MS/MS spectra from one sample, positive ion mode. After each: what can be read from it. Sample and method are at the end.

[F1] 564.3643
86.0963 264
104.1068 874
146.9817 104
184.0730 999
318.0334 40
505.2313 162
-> Lipid PC 20:1 (C28H54NO8P, [M+H]+); chains and positions are not fixed. RT = 349 s

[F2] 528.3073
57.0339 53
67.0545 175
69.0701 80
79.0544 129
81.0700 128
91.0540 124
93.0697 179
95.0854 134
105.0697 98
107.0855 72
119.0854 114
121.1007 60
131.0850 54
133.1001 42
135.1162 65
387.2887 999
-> Fragments are those of a lysophosphatidylethanolamine. Mass fits LPE 22:5, C27H46NO7P, as [M+H]+. RT = 365 s

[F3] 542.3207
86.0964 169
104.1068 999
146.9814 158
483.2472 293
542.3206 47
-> Ion formula C26H50NNaO7P+; adduct and structure open. RT = 366 s

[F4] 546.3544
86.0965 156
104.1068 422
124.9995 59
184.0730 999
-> LPC 20:3, C28H52NO7P, [M+H]+; lysophosphatidylcholine by its class-specific fragments. RT = 377 s

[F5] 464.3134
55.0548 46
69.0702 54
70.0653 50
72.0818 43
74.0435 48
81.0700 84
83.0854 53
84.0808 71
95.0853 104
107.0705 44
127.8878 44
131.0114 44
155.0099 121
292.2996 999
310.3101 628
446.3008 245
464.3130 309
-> C23H46NO6P, [M+H]+: LPE O-18:2 or an isomer (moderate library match). RT = 391 s

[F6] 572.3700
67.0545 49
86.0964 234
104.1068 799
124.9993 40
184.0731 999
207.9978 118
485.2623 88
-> lysophosphatidylcholine; LPC 22:4; C30H54NO7P; [M+H]+. RT = 392 s

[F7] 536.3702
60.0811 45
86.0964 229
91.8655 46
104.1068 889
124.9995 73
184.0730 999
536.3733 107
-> LPC 19:1, C27H54NO7P, [M+H]+; lysophosphatidylcholine by its class-specific fragments. RT = 405 s

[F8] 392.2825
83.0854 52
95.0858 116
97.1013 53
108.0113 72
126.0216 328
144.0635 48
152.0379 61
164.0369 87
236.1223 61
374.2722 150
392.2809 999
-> Ion formula C20H42NO4S+; adduct and structure open. RT = 408 s.
Structure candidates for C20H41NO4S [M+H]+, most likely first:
- CCCCCCCCCCCCCCCC(=O)C(C)NCCS(=O)(=O)O (in silico): 14%
- not listed: 86%

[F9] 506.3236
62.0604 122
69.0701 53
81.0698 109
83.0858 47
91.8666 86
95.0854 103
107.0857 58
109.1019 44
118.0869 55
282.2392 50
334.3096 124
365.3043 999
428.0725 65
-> LPE 20:2, C25H48NO7P, [M+H]+; lysophosphatidylethanolamine by its class-specific fragments. RT = 411 s

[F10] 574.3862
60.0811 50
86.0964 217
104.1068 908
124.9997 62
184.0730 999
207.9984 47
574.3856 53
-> lysophosphatidylcholine; LPC 22:3; C30H56NO7P; [M+H]+. Double-bond position and branching are not determined. RT = 412 s

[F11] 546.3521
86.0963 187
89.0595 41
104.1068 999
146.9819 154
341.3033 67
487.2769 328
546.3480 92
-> C26H54NO7P, seen as [M+Na]+: LPC 18:0. RT = 417 s

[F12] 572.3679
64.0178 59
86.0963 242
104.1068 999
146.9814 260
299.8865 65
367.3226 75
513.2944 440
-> Likely formula C28H56NO7P ([M+Na]+, ion C28H56NNaO7P+). RT = 423 s

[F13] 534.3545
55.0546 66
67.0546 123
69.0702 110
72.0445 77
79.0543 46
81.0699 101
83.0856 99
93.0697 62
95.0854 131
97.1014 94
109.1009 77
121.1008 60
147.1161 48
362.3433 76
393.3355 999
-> Fragments are those of a lysophosphatidylethanolamine. Mass fits LPE 22:2, C27H52NO7P, as [M+H]+. RT = 423 s

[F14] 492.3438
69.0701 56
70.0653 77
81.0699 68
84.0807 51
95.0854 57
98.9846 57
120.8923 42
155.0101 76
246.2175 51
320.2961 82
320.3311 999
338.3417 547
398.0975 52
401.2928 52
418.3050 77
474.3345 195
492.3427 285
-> Lipid LPE O-20:2 (C25H50NO6P, [M+H]+); chains and positions are not fixed. RT = 430 s

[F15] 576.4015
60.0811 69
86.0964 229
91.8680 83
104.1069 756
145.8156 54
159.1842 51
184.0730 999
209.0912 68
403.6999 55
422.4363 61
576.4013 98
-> lysophosphatidylcholine; LPC 22:2; C30H58NO7P; [M+H]+. Double-bond position and branching are not determined. RT = 436 s

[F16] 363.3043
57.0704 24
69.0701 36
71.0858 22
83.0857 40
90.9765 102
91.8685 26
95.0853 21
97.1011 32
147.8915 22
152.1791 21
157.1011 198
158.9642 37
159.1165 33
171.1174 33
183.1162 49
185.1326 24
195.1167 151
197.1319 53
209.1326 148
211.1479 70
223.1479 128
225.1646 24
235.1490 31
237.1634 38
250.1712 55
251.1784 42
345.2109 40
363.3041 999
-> Ion formula C27H39+; adduct and structure open. RT = 439 s

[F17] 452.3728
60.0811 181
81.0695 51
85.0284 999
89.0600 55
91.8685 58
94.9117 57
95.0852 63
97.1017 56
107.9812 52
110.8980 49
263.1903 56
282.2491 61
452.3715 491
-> Ion formula C27H50NO4+; adduct and structure open. Class: Fatty Acyls. RT = 439 s

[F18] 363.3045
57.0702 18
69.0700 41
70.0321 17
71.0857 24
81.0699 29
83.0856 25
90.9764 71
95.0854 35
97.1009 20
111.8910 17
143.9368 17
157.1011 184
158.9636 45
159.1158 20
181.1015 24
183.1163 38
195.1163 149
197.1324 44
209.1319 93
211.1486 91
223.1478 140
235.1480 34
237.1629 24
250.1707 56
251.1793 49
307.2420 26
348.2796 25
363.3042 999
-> Ion formula C27H39+; adduct and structure open. RT = 466 s

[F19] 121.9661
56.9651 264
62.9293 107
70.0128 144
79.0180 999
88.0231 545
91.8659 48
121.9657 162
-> Not annotated. RT = 478 s

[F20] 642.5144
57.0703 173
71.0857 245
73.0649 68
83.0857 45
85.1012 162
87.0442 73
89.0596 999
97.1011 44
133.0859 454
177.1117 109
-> Likely formula C33H68O10 ([M+NH4]+, ion C33H72NO10+). RT = 493 s.
Structure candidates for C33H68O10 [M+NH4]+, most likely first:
- CCCCCCCCCCCCCCCOCCOCCOCCOCCOCCOCCOCCOCCOCCO: 30%
- not listed: 70%

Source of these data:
Source given for the study: environmental samples
MS platform: Q Exactive
Preparation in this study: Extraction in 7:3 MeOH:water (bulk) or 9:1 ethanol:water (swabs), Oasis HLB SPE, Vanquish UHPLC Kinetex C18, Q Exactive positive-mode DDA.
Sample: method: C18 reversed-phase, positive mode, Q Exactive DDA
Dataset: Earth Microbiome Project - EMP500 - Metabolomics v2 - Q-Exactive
